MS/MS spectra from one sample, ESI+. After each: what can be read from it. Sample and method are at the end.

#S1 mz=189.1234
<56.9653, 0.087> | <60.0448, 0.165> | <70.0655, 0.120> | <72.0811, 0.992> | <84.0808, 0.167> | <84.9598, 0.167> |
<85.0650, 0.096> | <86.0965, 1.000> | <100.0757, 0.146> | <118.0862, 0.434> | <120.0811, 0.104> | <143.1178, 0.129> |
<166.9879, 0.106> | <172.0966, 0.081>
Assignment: Likely formula C8H16N2O3 ([M+H]+, ion C8H17N2O3+). Confidence 0.81. Retention time: 0.5 min.
Structure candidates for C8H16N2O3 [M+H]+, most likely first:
  0.06 N-alpha-acetyllysine, CC(=O)NC(CCCCN)C(=O)O
  0.06 2-(5-aminopentanoylamino)propanoic acid, CC(NC(=O)CCCCN)C(=O)O
  0.05 Ala-Val, CC(N)C(=O)NC(C(=O)O)C(C)C
  0.03 2-(3-aminopropanoylamino)-3-methylbutanoic acid, CC(C)C(NC(=O)CCN)C(=O)O
  0.80 none of these
Peaks:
  60.0448 C2H6NO+
  70.0655 C4H8N+
  72.0811 C4H10N+
  84.0808 C5H10N+
  85.0650 C5H9O+
  86.0965 C5H12N+
  100.0757 C5H10NO+ loss of C3H7NO2
  118.0862 C5H12NO2+ loss of C3H5NO
  143.1178 C7H15N2O+ loss of CH2O2
  172.0966 C8H14NO3+ loss of NH3

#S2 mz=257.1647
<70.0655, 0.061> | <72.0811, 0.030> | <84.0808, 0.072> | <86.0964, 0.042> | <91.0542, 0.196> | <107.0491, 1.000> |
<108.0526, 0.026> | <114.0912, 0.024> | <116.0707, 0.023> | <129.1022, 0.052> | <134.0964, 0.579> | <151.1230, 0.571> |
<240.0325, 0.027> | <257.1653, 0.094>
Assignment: Likely formula C16H20N2O ([M+H]+, ion C16H21N2O+). Confidence 1.00. Retention time: 0.4 min.
Structure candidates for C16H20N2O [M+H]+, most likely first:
  0.24 4-[[2-(benzylamino)ethylamino]methyl]phenol, Oc1ccc(CNCCNCc2ccccc2)cc1
  0.04 2-[[2-(benzylamino)ethylamino]methyl]phenol, Oc1ccccc1CNCCNCc1ccccc1
  0.72 none of these
Peaks:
  70.0655 C4H8N+
  84.0808 C5H10N+
  86.0964 C5H12N+
  91.0542 C7H7+
  107.0491 C7H7O+
  129.1022 C6H13N2O+
  134.0964 C9H12N+
  151.1230 C9H15N2+
  257.1653 C16H21N2O+ (precursor)

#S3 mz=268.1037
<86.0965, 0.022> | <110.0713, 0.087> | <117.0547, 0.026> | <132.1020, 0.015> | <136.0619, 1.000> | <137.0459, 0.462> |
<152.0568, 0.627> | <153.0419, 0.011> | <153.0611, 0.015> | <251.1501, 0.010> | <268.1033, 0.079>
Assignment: Likely formula C10H13N5O4 ([M+H]+, ion C10H14N5O4+). Class: Purine nucleosides. Confidence 0.99. Retention time: 0.4 min.
Structure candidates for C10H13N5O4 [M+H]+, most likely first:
  0.14 2'-Deoxyguanosine, N=c1nc(O)c2ncn(C3CC(O)C(CO)O3)c2[nH]1
  0.86 none of these
Peaks:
  110.0713 C5H8N3+
  136.0619 C5H6N5+
  137.0459 C5H5N4O+
  152.0568 C5H6N5O+
  268.1033 C10H14N5O4+ (precursor)

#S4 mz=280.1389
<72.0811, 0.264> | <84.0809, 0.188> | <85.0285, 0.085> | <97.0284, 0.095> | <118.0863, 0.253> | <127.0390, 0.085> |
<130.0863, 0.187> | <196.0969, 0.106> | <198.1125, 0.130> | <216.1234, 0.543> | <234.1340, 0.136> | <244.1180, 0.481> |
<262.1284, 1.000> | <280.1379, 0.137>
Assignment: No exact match. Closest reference: a known compound, CC(C)(C)C(N)C(=O)OCC(=O)C(O)C(O)C(O)CO ([M+H]+ 294.1547), shifted by -14.0157 (-CH2). Likely C11H21NO7, observed as [M+H]+. Treat the relationship as a lead only. Retention time: 0.3 min.
Peaks:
  72.0811 C4H10N+
  84.0809 C5H10N+
  85.0285 C4H5O2+
  97.0284 C5H5O2+
  118.0863 C5H12NO2+
  130.0863 C6H12NO2+
  196.0969 C10H14NO3+ loss of CH8O4
  198.1125 C10H16NO3+ loss of CH6O4
  216.1234 C10H18NO4+ loss of CH2O2 + H2O
  234.1340 C10H20NO5+ loss of CH2O2
  244.1180 C11H18NO5+ loss of 2 H2O
  262.1284 C11H20NO6+ loss of H2O
  280.1379 C11H22NO7+ (precursor)

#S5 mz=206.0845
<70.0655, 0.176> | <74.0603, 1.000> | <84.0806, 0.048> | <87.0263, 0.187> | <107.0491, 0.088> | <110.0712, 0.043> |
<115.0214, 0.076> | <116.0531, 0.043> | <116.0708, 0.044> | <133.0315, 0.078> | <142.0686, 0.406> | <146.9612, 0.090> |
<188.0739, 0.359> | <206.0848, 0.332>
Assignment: Likely formula C8H15NO3S ([M+H]+, ion C8H16NO3S+). Confidence 0.93. Retention time: 0.6 min.
Structure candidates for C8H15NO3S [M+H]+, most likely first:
  0.12 CC(O)C1NC(C(=O)O)C(C)(C)S1 (in silico)
  0.04 CC1(CO)NC(C(=O)O)C(C)(C)S1 (in silico)
  0.84 none of these
Peaks:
  70.0655 C4H8N+
  74.0603 C3H8NO+
  84.0806 C5H10N+
  87.0263 C4H7S+
  107.0491 C7H7O+ loss of CH9NO2S
  115.0214 C5H7OS+ loss of C3H9NO2
  116.0531 C5H10NS+ loss of C3H6O3
  116.0708 C5H10NO2+ loss of C3H6OS
  133.0315 C5H9O2S+ loss of C3H7NO
  142.0686 C7H12NS+ loss of CH2O2 + H2O
  188.0739 C8H14NO2S+ loss of H2O
  206.0848 C8H16NO3S+ (precursor)

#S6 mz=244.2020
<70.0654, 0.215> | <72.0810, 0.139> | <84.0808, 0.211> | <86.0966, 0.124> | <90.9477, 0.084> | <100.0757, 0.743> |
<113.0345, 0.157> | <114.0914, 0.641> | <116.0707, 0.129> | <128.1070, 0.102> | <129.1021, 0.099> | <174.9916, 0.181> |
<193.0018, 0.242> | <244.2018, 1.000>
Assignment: Composition C12H26N3O2+; not identified further. Confidence 0.95. Retention time: 0.4 min.
Peaks:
  70.0654 C4H8N+
  72.0810 C4H10N+
  84.0808 C5H10N+
  86.0966 C5H12N+
  100.0757 C5H10NO+
  113.0345 C4H5N2O2+
  114.0914 C6H12NO+
  116.0707 C5H10NO2+
  128.1070 C7H14NO+
  129.1021 C6H13N2O+
  244.2018 C12H26N3O2+ (precursor)

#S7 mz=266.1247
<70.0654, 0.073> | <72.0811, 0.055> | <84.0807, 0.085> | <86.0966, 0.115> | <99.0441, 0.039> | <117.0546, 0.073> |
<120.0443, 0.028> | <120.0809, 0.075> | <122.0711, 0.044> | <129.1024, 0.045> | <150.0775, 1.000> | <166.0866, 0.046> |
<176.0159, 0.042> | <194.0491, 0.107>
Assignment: Likely formula C11H15N5O3 ([M+H]+, ion C11H16N5O3+). Confidence 0.93. Retention time: 0.5 min.
Structure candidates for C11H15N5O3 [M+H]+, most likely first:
  0.22 N6-Methyl-deoxyadenosine, CNc1ncnc2c1ncn2C1CC(O)C(CO)O1
  0.78 none of these
Peaks:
  70.0654 C4H8N+
  72.0811 C4H10N+
  84.0807 C5H10N+
  86.0966 C5H12N+
  117.0546 C5H9O3+
  120.0809 C8H10N+
  122.0711 C6H8N3+
  129.1024 C6H13N2O+
  150.0775 C6H8N5+
  166.0866 C9H12NO2+

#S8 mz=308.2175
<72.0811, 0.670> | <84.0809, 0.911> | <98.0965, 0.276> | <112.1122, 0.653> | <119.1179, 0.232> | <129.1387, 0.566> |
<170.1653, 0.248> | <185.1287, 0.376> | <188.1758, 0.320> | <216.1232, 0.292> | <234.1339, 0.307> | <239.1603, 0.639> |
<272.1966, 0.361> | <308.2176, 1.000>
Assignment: Likely formula C13H29N3O5 ([M+H]+, ion C13H30N3O5+). Confidence 0.91. Retention time: 0.3 min.
Peaks:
  72.0811 C4H10N+
  84.0809 C5H10N+
  98.0965 C6H12N+
  112.1122 C7H14N+
  119.1179 C5H15N2O+
  129.1387 C7H17N2+
  170.1653 C9H20N3+
  188.1758 C9H22N3O+
  216.1232 C10H18NO4+ loss of C3H12N2O
  234.1339 C10H20NO5+ loss of C3H10N2
  239.1603 C9H23N2O5+ loss of C4H7N
  272.1966 C13H26N3O3+ loss of 2 H2O
  308.2176 C13H30N3O5+ (precursor)

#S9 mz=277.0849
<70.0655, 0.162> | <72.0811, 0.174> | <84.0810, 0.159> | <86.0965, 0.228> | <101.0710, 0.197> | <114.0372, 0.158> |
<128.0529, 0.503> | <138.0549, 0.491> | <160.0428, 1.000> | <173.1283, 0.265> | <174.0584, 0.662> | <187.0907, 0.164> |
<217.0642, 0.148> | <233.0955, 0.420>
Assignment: Composition C10H17N2O5S+; not identified further. Confidence 0.99. Retention time: 0.5 min.
Peaks:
  70.0655 C4H8N+
  72.0811 C4H10N+
  84.0810 C5H10N+
  86.0965 C5H12N+
  101.0710 C4H9N2O+
  114.0372 C5H8NS+
  128.0529 C6H10NS+
  138.0549 C7H8NO2+
  160.0428 C6H10NO2S+
  173.1283 C8H17N2O2+
  174.0584 C7H12NO2S+
  187.0907 C8H15N2OS+ loss of C2H2O4
  217.0642 C8H13N2O3S+ loss of C2H4O2
  233.0955 C9H17N2O3S+ loss of CO2

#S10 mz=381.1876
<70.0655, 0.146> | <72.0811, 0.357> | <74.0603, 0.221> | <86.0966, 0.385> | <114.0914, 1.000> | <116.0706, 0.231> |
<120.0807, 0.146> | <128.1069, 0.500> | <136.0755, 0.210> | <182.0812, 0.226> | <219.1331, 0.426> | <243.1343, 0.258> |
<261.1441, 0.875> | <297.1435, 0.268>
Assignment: Likely formula C15H28N2O9 ([M+H]+, ion C15H29N2O9+). Confidence 0.93. Retention time: 0.5 min.
Peaks:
  70.0655 C4H8N+
  72.0811 C4H10N+
  74.0603 C3H8NO+
  86.0966 C5H12N+
  114.0914 C6H12NO+
  116.0706 C5H10NO2+
  120.0807 C8H10N+
  128.1069 C7H14NO+
  136.0755 C8H10NO+
  182.0812 C9H12NO3+
  219.1331 C9H19N2O4+
  243.1343 C11H19N2O4+
  261.1441 C11H21N2O5+
  297.1435 C14H21N2O5+ loss of CH8O4

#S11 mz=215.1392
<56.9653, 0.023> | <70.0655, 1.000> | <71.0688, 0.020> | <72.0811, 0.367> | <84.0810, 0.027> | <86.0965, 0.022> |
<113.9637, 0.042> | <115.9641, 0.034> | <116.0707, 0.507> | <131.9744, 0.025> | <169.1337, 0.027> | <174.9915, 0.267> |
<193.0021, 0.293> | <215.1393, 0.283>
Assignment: Likely formula C10H18N2O3 ([M+H]+, ion C10H19N2O3+). Confidence 0.96. Retention time: 0.4 min.
Peaks:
  70.0655 C4H8N+
  72.0811 C4H10N+
  116.0707 C5H10NO2+ loss of C5H9NO
  215.1393 C10H19N2O3+ (precursor)

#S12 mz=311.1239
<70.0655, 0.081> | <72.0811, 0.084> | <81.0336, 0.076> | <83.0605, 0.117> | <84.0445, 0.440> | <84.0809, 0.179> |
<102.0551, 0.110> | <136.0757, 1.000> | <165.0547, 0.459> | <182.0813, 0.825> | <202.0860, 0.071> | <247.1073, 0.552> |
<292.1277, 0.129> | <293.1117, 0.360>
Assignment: C14H18N2O6, seen as [M+H]+. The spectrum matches alpha-Glutamyl-Tyrosine, NC(CCC(=O)O)C(=O)NC(Cc1ccc(O)cc1)C(=O)O (MSI level 2). No standard was run, so an isomer is possible. Retention time: 0.5 min.
Peaks:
  83.0605 C4H7N2+
  84.0445 C4H6NO+
  84.0809 C5H10N+
  102.0551 C4H8NO2+ from *C(N)CCC(=O)O
  136.0757 C8H10NO+ tyrosine immonium
  165.0547 C9H9O3+ from *C(Cc1ccc(O)cc1)C(=O)O
  182.0813 C9H12NO3+ from *NC(Cc1ccc(O)cc1)C(=O)O
  202.0860 C12H12NO2+
  247.1073 C13H15N2O3+ loss of CH2O2 + H2O

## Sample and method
Source: Rattus norvegicus
Mass spectrometer: maXis
Study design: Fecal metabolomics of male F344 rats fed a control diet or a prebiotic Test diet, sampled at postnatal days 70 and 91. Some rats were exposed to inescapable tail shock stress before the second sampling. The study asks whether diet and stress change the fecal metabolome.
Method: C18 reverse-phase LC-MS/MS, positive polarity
Material: feces
Dataset: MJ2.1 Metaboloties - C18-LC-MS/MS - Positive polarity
